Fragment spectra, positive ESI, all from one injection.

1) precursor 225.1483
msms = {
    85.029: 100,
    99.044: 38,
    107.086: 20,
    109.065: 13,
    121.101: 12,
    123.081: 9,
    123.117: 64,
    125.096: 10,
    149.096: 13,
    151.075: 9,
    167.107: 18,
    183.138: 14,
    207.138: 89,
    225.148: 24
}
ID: Composition C13H21O3+; not identified further. Confidence 1.00. Eluted at 308 s.
Assigned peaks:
m/z 225.148 C13H21O3+ precursor
m/z 207.138 C13H19O2+ (H2O lost)
m/z 183.138 C11H19O2+ (C2H2O lost)
m/z 167.107 C10H15O2+ (C3H6O lost)
m/z 151.075 C9H11O2+ (C4H10O lost)
m/z 149.096 C10H13O+ (C3H8O2 lost)
m/z 125.096 C8H13O+
m/z 123.117 C9H15+
m/z 123.081 C8H11O+
m/z 109.065 C7H9O+
m/z 107.086 C8H11+
m/z 99.044 C5H7O2+
m/z 85.029 C4H5O2+

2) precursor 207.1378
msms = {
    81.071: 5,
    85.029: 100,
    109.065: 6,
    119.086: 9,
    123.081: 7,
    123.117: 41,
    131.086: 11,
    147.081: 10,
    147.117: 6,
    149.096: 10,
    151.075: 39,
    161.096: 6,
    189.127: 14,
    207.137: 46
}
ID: Composition C13H19O2+; not identified further. Confidence 1.00. May be an in-source fragment of scan 1. Eluted at 308 s.
Assigned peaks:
m/z 207.137 C13H19O2+ precursor
m/z 189.127 C13H17O+ (H2O lost)
m/z 161.096 C11H13O+ (C2H6O lost)
m/z 151.075 C9H11O2+ (C4H8 lost)
m/z 149.096 C10H13O+ (C3H6O lost)
m/z 147.117 C11H15+ (C2H4O2 lost)
m/z 147.081 C10H11O+ (C3H8O lost)
m/z 131.086 C10H11+ (C3H8O2 lost)
m/z 123.117 C9H15+ (C4H4O2 lost)
m/z 123.081 C8H11O+ (C5H8O lost)
m/z 119.086 C9H11+ (C4H8O2 lost)
m/z 109.065 C7H9O+ (C6H10O lost)
m/z 85.029 C4H5O2+
m/z 81.071 C6H9+

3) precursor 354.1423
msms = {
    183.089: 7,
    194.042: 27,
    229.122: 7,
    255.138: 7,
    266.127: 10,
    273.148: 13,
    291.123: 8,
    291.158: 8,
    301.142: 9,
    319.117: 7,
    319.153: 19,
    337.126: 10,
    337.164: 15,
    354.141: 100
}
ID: Ion C17H21N3NaO4+, likely [M+Na]+ of C17H21N3O4; structure open. Class: Carboxylic acids and derivatives. This ion alone may not settle the call. Confidence 0.91. Eluted at 308 s.
Assigned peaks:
m/z 354.141 C17H21N3NaO4+ precursor
m/z 301.142 C16H19N3O3+•
m/z 273.148 C15H19N3O2+•
m/z 266.127 C14H17N3NaO+ (C3H4O3 lost)
m/z 255.138 C15H17N3O+•
m/z 229.122 C13H15N3O+•
m/z 194.042 C7H9NNaO4+
m/z 183.089 C9H13NO3+•

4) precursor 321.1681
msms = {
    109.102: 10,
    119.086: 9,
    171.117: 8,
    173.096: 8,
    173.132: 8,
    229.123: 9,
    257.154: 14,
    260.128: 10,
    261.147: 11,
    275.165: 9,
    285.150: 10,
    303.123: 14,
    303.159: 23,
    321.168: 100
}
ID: Composition C18H25O5+; not identified further. Confidence 1.00. Eluted at 311 s.
Assigned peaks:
m/z 321.168 C18H25O5+ precursor
m/z 303.159 C18H23O4+ (H2O lost)
m/z 285.150 C18H21O3+ (2 H2O lost)
m/z 275.165 C17H23O3+ (CH2O2 lost)
m/z 257.154 C17H21O2+ (CH2O2 + H2O lost)
m/z 229.123 C15H17O2+ (C3H8O3 lost)
m/z 173.132 C13H17+
m/z 173.096 C12H13O+
m/z 171.117 C13H15+
m/z 119.086 C9H11+
m/z 109.102 C8H13+

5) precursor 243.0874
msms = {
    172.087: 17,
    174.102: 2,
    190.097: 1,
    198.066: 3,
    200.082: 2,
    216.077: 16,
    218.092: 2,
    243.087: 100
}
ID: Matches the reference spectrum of lumichrome. Formula C12H10N4O2, ion [M+H]+, structure Cc1cc2nc3[nH]c(=O)[nH]c(=O)c3nc2cc1C. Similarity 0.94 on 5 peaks. Eluted at 314 s.
Assigned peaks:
m/z 243.087 C12H11N4O2+ precursor
m/z 216.077 C11H10N3O2+ (HCN lost)
m/z 200.082 C11H10N3O+ (HNCO lost)
m/z 198.066 C11H8N3O+ (CH3NO lost)
m/z 172.087 C10H10N3+ (C2HNO2 lost)

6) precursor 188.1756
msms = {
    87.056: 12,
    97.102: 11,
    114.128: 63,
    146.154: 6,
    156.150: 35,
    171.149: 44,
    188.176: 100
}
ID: Ion C9H22N3O+, likely [M+H]+ of C9H21N3O; structure open. Confidence 0.99. Eluted at 314 s.
Assigned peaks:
m/z 188.176 C9H22N3O+ precursor
m/z 171.149 C9H19N2O+ (NH3 lost)
m/z 156.150 C8H18N3+ (CH4O lost)
m/z 146.154 C8H20NO+ (CH2N2 lost)
m/z 114.128 C7H16N+ (C2H6N2O lost)
m/z 97.102 C7H13+ (C2H9N3O lost)
m/z 87.056 C3H7N2O+

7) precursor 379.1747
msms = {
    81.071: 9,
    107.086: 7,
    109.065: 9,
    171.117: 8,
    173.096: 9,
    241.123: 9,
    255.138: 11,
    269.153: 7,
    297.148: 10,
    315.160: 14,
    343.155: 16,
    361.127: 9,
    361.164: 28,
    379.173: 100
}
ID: No annotation. Eluted at 316 s.

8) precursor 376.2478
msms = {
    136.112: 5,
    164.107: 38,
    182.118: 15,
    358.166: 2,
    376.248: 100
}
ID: Composition C22H34NO4+; not identified further. Confidence 0.99. Eluted at 317 s.
Assigned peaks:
m/z 376.248 C22H34NO4+ precursor
m/z 182.118 C10H16NO2+
m/z 164.107 C10H14NO+
m/z 136.112 C9H14N+

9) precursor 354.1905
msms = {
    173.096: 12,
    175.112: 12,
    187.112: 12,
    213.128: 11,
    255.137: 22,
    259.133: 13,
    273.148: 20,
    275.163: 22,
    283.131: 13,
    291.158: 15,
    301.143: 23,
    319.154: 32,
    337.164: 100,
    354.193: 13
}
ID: Ion C18H28NO6+, likely [M+NH4]+ of C18H24O6; structure open. Confidence 0.96. Eluted at 317 s.
Assigned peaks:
m/z 354.193 C18H28NO6+ precursor
m/z 337.164 C18H25O6+ (NH3 lost)
m/z 319.154 C18H23O5+ (H2O + NH3 lost)
m/z 273.148 C17H21O3+ (CH7NO3 lost)
m/z 259.133 C16H19O3+ (C2H9NO3 lost)
m/z 213.128 C15H17O+
m/z 187.112 C13H15O+
m/z 175.112 C12H15O+
m/z 173.096 C12H13O+

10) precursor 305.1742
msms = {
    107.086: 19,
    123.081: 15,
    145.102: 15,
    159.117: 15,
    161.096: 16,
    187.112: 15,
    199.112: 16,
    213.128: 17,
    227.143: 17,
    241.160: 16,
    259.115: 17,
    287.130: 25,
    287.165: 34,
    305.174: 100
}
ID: Composition C18H25O4+; not identified further. Confidence 1.00. Eluted at 320 s.
Assigned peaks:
m/z 305.174 C18H25O4+ precursor
m/z 287.165 C18H23O3+ (H2O lost)
m/z 241.160 C17H21O+ (CH2O2 + H2O lost)
m/z 227.143 C16H19O+ (C2H6O3 lost)
m/z 213.128 C15H17O+ (C3H8O3 lost)
m/z 199.112 C14H15O+
m/z 187.112 C13H15O+
m/z 161.096 C11H13O+
m/z 159.117 C12H15+
m/z 123.081 C8H11O+
m/z 107.086 C8H11+

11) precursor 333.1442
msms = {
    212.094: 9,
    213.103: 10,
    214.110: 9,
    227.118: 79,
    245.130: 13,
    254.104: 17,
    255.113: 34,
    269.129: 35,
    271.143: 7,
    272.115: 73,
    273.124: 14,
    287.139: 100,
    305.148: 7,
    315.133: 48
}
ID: Composition C17H21N2O5+; not identified further. Confidence 0.99. Eluted at 320 s.
Assigned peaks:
m/z 287.139 C16H19N2O3+ (CH2O2 lost)
m/z 273.124 C15H17N2O3+ (C2H4O2 lost)
m/z 272.115 C15H16N2O3+•
m/z 269.129 C16H17N2O2+ (CH2O2 + H2O lost)
m/z 255.113 C15H15N2O2+ (C2H6O3 lost)
m/z 245.130 C14H17N2O2+ (C3H4O3 lost)
m/z 227.118 C14H15N2O+
m/z 213.103 C13H13N2O+

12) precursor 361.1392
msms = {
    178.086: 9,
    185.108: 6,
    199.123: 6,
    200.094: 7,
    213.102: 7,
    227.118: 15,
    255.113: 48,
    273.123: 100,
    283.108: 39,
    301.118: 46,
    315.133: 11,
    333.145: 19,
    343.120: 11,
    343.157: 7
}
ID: Ion C18H21N2O6+, likely [M+H]+ of C18H20N2O6; structure open. Confidence 0.94. Eluted at 323 s.
Candidates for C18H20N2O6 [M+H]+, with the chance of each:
CC1=C(CCC(=O)O)C(=Cc2[nH]c(C=O)c(C)c2CCC(=O)O)NC1=O (in silico): 9%
Cc1c(-c2[nH]c(C=O)c(CCC(=O)O)c2C)[nH]c(C=O)c1CCC(=O)O (in silico): 3%
Cc1c(C=O)[nH]c(-c2[nH]c(C=O)c(C)c2CCC(=O)O)c1CCC(=O)O (in silico): 3%
something else: 85%
Assigned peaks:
m/z 333.145 C17H21N2O5+ (CO lost)
m/z 301.118 C16H17N2O4+ (C2H4O2 lost)
m/z 283.108 C16H15N2O3+ (C2H6O3 lost)
m/z 273.123 C15H17N2O3+ (C3H4O3 lost)
m/z 255.113 C15H15N2O2+
m/z 227.118 C14H15N2O+
m/z 213.102 C13H13N2O+
m/z 199.123 C13H15N2+
m/z 185.108 C12H13N2+
m/z 178.086 C10H12NO2+

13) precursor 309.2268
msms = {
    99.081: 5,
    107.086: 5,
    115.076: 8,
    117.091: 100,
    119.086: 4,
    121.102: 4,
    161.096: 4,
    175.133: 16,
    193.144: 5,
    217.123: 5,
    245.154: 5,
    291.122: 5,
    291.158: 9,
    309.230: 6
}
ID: Ion C15H33O6+, likely [M+H]+ of C15H32O6; structure open. Class: Organooxygen compounds. Confidence 0.96. Eluted at 327 s.
Candidates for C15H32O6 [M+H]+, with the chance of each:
OCCCOCCCOCCCOCCCOCCCO: 9%
PPG (5), CC(O)COC(C)COC(C)COC(C)COC(C)CO: 5%
something else: 86%
Assigned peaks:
m/z 309.230 C15H33O6+ precursor
m/z 193.144 C9H21O4+
m/z 175.133 C9H19O3+
m/z 161.096 C11H13O+
m/z 119.086 C9H11+
m/z 117.091 C6H13O2+
m/z 115.076 C6H11O2+
m/z 107.086 C8H11+
m/z 99.081 C6H11O+

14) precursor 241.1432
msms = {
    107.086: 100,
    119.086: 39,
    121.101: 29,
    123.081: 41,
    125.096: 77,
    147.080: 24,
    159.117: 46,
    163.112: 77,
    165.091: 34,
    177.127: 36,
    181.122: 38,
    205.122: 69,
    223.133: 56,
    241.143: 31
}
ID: Ion C13H21O4+, likely [M+H]+ of C13H20O4; structure open. Confidence 0.86. Eluted at 330 s.
Assigned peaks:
m/z 241.143 C13H21O4+ precursor
m/z 223.133 C13H19O3+ (H2O lost)
m/z 205.122 C13H17O2+ (2 H2O lost)
m/z 181.122 C11H17O2+ (C2H4O2 lost)
m/z 177.127 C12H17O+ (CH2O2 + H2O lost)
m/z 165.091 C10H13O2+ (C3H8O2 lost)
m/z 163.112 C11H15O+ (C2H6O3 lost)
m/z 159.117 C12H15+ (CH6O4 lost)
m/z 147.080 C10H11O+ (C3H10O3 lost)
m/z 125.096 C8H13O+
m/z 123.081 C8H11O+
m/z 119.086 C9H11+
m/z 107.086 C8H11+

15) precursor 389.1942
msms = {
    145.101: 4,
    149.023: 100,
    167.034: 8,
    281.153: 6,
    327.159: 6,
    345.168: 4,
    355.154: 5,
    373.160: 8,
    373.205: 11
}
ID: Composition C22H29O6+; not identified further. Confidence 0.99. Eluted at 331 s.
Assigned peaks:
m/z 355.154 C21H23O5+ (CH6O lost)
m/z 327.159 C20H23O4+ (C2H6O2 lost)
m/z 281.153 C19H21O2+
m/z 167.034 C8H7O4+
m/z 149.023 C8H5O3+

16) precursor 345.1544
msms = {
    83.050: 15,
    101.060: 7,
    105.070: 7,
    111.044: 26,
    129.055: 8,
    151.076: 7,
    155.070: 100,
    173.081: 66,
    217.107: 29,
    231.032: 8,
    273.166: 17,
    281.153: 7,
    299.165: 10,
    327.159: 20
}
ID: Composition C16H25O8+; not identified further. Confidence 0.99. Eluted at 337 s.
Assigned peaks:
m/z 217.107 C10H17O5+
m/z 173.081 C8H13O4+
m/z 155.070 C8H11O3+
m/z 151.076 C9H11O2+
m/z 129.055 C6H9O3+
m/z 111.044 C6H7O2+
m/z 105.070 C8H9+
m/z 101.060 C5H9O2+
m/z 83.050 C5H7O+

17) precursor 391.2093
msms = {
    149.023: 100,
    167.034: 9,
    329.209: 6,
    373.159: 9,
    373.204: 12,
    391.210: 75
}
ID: Unknown. Eluted at 341 s.

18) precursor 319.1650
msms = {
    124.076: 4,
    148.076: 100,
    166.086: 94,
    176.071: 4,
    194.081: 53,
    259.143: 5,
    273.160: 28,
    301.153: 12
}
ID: Ion C17H23N2O4+, likely [M+H]+ of C17H22N2O4; structure open. Confidence 0.93. Eluted at 341 s.
Assigned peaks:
m/z 273.160 C16H21N2O2+ (CH2O2 lost)
m/z 194.081 C10H12NO3+
m/z 176.071 C10H10NO2+
m/z 166.086 C9H12NO2+
m/z 148.076 C9H10NO+
m/z 124.076 C7H10NO+

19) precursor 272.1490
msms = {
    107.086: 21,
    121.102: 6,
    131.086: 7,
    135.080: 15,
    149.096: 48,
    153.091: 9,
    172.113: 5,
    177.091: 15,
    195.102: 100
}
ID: Composition C13H22NO5+; not identified further. Confidence 1.00. Eluted at 345 s.
Assigned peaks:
m/z 195.102 C11H15O3+ (C2H7NO2 lost)
m/z 177.091 C11H13O2+ (C2H9NO3 lost)
m/z 172.113 C12H14N+
m/z 153.091 C9H13O2+
m/z 149.096 C10H13O+
m/z 135.080 C9H11O+
m/z 131.086 C10H11+
m/z 107.086 C8H11+

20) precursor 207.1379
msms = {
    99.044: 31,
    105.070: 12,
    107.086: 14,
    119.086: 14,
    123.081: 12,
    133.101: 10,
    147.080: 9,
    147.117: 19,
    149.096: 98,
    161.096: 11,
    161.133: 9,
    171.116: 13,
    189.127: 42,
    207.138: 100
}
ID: Composition C13H19O2+; not identified further. Confidence 0.99. Eluted at 346 s.
Assigned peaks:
m/z 207.138 C13H19O2+ precursor
m/z 189.127 C13H17O+ (H2O lost)
m/z 171.116 C13H15+ (2 H2O lost)
m/z 161.133 C12H17+ (CH2O2 lost)
m/z 161.096 C11H13O+ (C2H6O lost)
m/z 149.096 C10H13O+ (C3H6O lost)
m/z 147.117 C11H15+ (C2H4O2 lost)
m/z 147.080 C10H11O+ (C3H8O lost)
m/z 123.081 C8H11O+ (C5H8O lost)
m/z 119.086 C9H11+ (C4H8O2 lost)
m/z 107.086 C8H11+
m/z 105.070 C8H9+
m/z 99.044 C5H7O2+

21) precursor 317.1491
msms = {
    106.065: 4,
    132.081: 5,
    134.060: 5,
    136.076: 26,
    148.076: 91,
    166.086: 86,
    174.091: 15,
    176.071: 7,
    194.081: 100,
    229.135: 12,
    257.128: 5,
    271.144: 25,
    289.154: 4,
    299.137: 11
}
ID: Ion C17H21N2O4+, likely [M+H]+ of C17H20N2O4; structure open. Confidence 0.84. Eluted at 347 s.
Candidates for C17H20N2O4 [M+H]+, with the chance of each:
Cc1c(C=O)[nH]c(Cc2[nH]c(C=O)c(C)c2CCC(=O)O)c1C (in silico): 13%
Cc1c(C=O)[nH]c(Cc2[nH]c(C=O)c(CCC(=O)O)c2C)c1C (in silico): 3%
something else: 84%
Assigned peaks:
m/z 271.144 C16H19N2O2+ (CH2O2 lost)
m/z 194.081 C10H12NO3+
m/z 176.071 C10H10NO2+
m/z 174.091 C11H12NO+
m/z 166.086 C9H12NO2+
m/z 148.076 C9H10NO+
m/z 136.076 C8H10NO+
m/z 134.060 C8H8NO+
m/z 132.081 C9H10N+
m/z 106.065 C7H8N+

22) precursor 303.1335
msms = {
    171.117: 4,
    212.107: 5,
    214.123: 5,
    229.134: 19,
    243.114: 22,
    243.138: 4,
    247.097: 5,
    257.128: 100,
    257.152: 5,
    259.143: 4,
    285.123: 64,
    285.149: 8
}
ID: Composition C16H19N2O4+; not identified further. Confidence 1.00. Eluted at 350 s.
Assigned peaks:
m/z 257.128 C15H17N2O2+ (CH2O2 lost)
m/z 247.097 C14H15O4+ (C2H4N2 lost)
m/z 243.114 C14H15N2O2+ (C2H4O2 lost)
m/z 229.134 C14H17N2O+ (C2H2O3 lost)
m/z 214.123 C14H16NO+ (C2H3NO3 lost)
m/z 212.107 C14H14NO+ (C2H5NO3 lost)
m/z 171.117 C13H15+

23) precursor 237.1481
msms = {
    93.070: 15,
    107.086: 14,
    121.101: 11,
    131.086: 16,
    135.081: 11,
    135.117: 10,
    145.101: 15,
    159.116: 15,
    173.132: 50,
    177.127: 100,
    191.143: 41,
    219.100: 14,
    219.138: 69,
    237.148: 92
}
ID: Ion C14H21O3+, likely [M+H]+ of C14H20O3; structure open. Confidence 0.76. Eluted at 351 s.
Assigned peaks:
m/z 237.148 C14H21O3+ precursor
m/z 219.138 C14H19O2+ (H2O lost)
m/z 191.143 C13H19O+ (CH2O2 lost)
m/z 177.127 C12H17O+ (C2H4O2 lost)
m/z 173.132 C13H17+ (CH2O2 + H2O lost)
m/z 159.116 C12H15+ (C2H6O3 lost)
m/z 135.117 C10H15+
m/z 135.081 C9H11O+
m/z 131.086 C10H11+
m/z 107.086 C8H11+
m/z 93.070 C7H9+

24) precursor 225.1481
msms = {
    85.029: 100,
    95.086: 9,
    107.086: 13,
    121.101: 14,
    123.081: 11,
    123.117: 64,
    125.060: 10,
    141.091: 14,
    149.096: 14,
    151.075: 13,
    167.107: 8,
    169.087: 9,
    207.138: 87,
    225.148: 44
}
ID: Composition C13H21O3+; not identified further. Confidence 1.00. Eluted at 352 s.
Assigned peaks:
m/z 225.148 C13H21O3+ precursor
m/z 207.138 C13H19O2+ (H2O lost)
m/z 169.087 C9H13O3+ (C4H8 lost)
m/z 167.107 C10H15O2+ (C3H6O lost)
m/z 151.075 C9H11O2+ (C4H10O lost)
m/z 149.096 C10H13O+ (C3H8O2 lost)
m/z 141.091 C8H13O2+ (C5H8O lost)
m/z 125.060 C7H9O2+
m/z 123.117 C9H15+
m/z 123.081 C8H11O+
m/z 107.086 C8H11+
m/z 95.086 C7H11+
m/z 85.029 C4H5O2+

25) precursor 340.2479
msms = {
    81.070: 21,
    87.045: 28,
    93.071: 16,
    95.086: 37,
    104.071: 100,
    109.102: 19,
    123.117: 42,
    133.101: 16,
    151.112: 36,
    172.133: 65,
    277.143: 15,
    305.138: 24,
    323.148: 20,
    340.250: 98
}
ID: Composition C19H34NO4+; not identified further. Confidence 0.95. Eluted at 357 s.
Assigned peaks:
m/z 340.250 C19H34NO4+ precursor
m/z 172.133 C9H18NO2+
m/z 151.112 C10H15O+
m/z 123.117 C9H15+
m/z 109.102 C8H13+
m/z 104.071 C4H10NO2+
m/z 95.086 C7H11+
m/z 93.071 C7H9+
m/z 87.045 C4H7O2+
m/z 81.070 C6H9+

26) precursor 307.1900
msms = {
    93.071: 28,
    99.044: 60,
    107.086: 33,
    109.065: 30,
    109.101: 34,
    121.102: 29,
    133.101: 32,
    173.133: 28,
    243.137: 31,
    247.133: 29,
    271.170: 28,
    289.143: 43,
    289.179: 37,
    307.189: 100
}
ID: Composition C18H27O4+; not identified further. Confidence 1.00. Eluted at 360 s.
Assigned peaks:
m/z 307.189 C18H27O4+ precursor
m/z 289.179 C18H25O3+ (H2O lost)
m/z 271.170 C18H23O2+ (2 H2O lost)
m/z 247.133 C15H19O3+ (C3H8O lost)
m/z 173.133 C13H17+
m/z 109.101 C8H13+
m/z 109.065 C7H9O+
m/z 107.086 C8H11+
m/z 99.044 C5H7O2+
m/z 93.071 C7H9+

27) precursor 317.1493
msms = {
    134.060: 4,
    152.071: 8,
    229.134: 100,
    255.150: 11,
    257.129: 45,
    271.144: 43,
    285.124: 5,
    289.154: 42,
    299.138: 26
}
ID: Ion C17H21N2O4+, likely [M+H]+ of C17H20N2O4; structure open. Class: Tetrapyrroles and derivatives. Confidence 0.85. Eluted at 367 s.
Candidates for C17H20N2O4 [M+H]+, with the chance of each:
CCC1=C(C)C(=O)NC1=Cc1[nH]c(C=O)c(CCC(=O)O)c1C (in silico): 11%
CCC1=C(C)C(=Cc2[nH]c(C=O)c(CCC(=O)O)c2C)NC1=O (in silico): 5%
something else: 84%
Assigned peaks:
m/z 289.154 C16H21N2O3+ (CO lost)
m/z 285.124 C16H17N2O3+ (CH4O lost)
m/z 271.144 C16H19N2O2+ (CH2O2 lost)
m/z 257.129 C15H17N2O2+ (C2H4O2 lost)
m/z 255.150 C16H19N2O+ (CH2O3 lost)
m/z 229.134 C14H17N2O+ (C3H4O3 lost)
m/z 152.071 C8H10NO2+
m/z 134.060 C8H8NO+

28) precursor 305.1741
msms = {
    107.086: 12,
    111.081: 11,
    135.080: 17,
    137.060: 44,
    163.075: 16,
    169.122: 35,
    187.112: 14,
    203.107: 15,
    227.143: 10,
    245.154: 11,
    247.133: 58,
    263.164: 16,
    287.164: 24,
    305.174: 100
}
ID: Composition C18H25O4+; not identified further. Confidence 0.99. Eluted at 369 s.
Assigned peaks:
m/z 305.174 C18H25O4+ precursor
m/z 287.164 C18H23O3+ (H2O lost)
m/z 263.164 C16H23O3+ (C2H2O lost)
m/z 247.133 C15H19O3+ (C3H6O lost)
m/z 245.154 C16H21O2+ (C2H4O2 lost)
m/z 227.143 C16H19O+ (C2H6O3 lost)
m/z 203.107 C13H15O2+
m/z 187.112 C13H15O+
m/z 169.122 C10H17O2+
m/z 163.075 C10H11O2+
m/z 137.060 C8H9O2+
m/z 135.080 C9H11O+
m/z 111.081 C7H11O+
m/z 107.086 C8H11+

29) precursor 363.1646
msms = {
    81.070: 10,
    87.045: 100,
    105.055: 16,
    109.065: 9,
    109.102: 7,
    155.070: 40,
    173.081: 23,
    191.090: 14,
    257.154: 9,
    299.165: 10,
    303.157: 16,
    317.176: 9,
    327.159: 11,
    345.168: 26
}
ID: Ion C16H27O9+, likely [M+H]+ of C16H26O9; structure open. Class: Carboxylic acids and derivatives. Confidence 0.95. Eluted at 370 s.
Candidates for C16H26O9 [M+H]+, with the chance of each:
CC(O)CC(=O)OC(C)CC(=O)OC(C)CC(=O)OC(C)CC(=O)O: 50%
something else: 50%
Assigned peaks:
m/z 173.081 C8H13O4+
m/z 155.070 C8H11O3+
m/z 109.102 C8H13+
m/z 109.065 C7H9O+
m/z 105.055 C4H9O3+
m/z 87.045 C4H7O2+
m/z 81.070 C6H9+

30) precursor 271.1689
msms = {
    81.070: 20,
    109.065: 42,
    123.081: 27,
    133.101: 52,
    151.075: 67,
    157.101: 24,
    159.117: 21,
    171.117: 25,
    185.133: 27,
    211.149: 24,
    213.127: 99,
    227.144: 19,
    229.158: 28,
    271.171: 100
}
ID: Composition C18H23O2+; not identified further. Confidence 1.00. Eluted at 371 s.
Assigned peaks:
m/z 271.171 C18H23O2+ precursor
m/z 227.144 C16H19O+ (C2H4O lost)
m/z 213.127 C15H17O+ (C3H6O lost)
m/z 211.149 C16H19+ (C2H4O2 lost)
m/z 185.133 C14H17+ (C4H6O2 lost)
m/z 171.117 C13H15+
m/z 159.117 C12H15+
m/z 157.101 C12H13+
m/z 151.075 C9H11O2+
m/z 123.081 C8H11O+
m/z 109.065 C7H9O+
m/z 81.070 C6H9+

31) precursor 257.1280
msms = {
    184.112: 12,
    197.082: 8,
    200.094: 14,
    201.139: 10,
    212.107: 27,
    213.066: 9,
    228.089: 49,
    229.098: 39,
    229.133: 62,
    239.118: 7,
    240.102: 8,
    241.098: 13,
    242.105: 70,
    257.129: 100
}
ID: Composition C15H17N2O2+; not identified further. Confidence 1.00. Eluted at 376 s.
Assigned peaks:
m/z 257.129 C15H17N2O2+ precursor
m/z 242.105 C14H14N2O2+•
m/z 241.098 C14H13N2O2+ (CH4 lost)
m/z 240.102 C15H14NO2+ (NH3 lost)
m/z 239.118 C15H15N2O+ (H2O lost)
m/z 229.133 C14H17N2O+ (CO lost)
m/z 229.098 C13H13N2O2+ (C2H4 lost)
m/z 228.089 C13H12N2O2+•
m/z 213.066 C12H9N2O2+ (C3H8 lost)
m/z 212.107 C14H14NO+ (CH3NO lost)
m/z 201.139 C13H17N2+ (C2O2 lost)
m/z 200.094 C12H12N2O+•
m/z 184.112 C13H14N+ (C2H3NO2 lost)

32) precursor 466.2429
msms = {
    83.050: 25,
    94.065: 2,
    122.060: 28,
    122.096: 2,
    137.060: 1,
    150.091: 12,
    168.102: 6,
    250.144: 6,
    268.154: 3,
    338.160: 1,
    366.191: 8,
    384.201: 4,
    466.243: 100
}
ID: Composition C24H36NO8+; not identified further. Confidence 0.92. Eluted at 379 s.
Assigned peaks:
m/z 466.243 C24H36NO8+ precursor
m/z 366.191 C19H28NO6+
m/z 338.160 C17H24NO6+
m/z 250.144 C14H20NO3+
m/z 168.102 C9H14NO2+
m/z 150.091 C9H12NO+
m/z 137.060 C8H9O2+
m/z 122.096 C8H12N+
m/z 122.060 C7H8NO+
m/z 94.065 C6H8N+
m/z 83.050 C5H7O+

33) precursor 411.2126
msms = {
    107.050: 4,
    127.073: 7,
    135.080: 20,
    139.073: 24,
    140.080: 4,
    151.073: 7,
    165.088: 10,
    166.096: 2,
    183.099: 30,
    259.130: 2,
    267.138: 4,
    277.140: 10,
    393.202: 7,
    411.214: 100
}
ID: Ion C21H27N6O3+, likely [M+H]+ of C21H26N6O3; structure open. Class: Benzene and substituted derivatives. Confidence 0.91. Eluted at 379 s.
Candidates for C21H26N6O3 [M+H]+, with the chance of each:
CC(C)(c1ccc(O)cc1)c1ccc(OCC(O)CNc2nc(N)nc(N)n2)cc1 (in silico): 21%
something else: 79%
Assigned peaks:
m/z 411.214 C21H27N6O3+ precursor
m/z 277.140 C12H17N6O2+
m/z 259.130 C12H15N6O+
m/z 183.099 C6H11N6O+
m/z 165.088 C6H9N6+
m/z 135.080 C9H11O+
m/z 107.050 C7H7O+

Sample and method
Source given for the study: environmental samples
MS platform: Q Exactive
Preparation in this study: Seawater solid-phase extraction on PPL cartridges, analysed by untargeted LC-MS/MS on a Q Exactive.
Material: coastal sea water DOM
Extract: PPL solid-phase extraction
Dataset: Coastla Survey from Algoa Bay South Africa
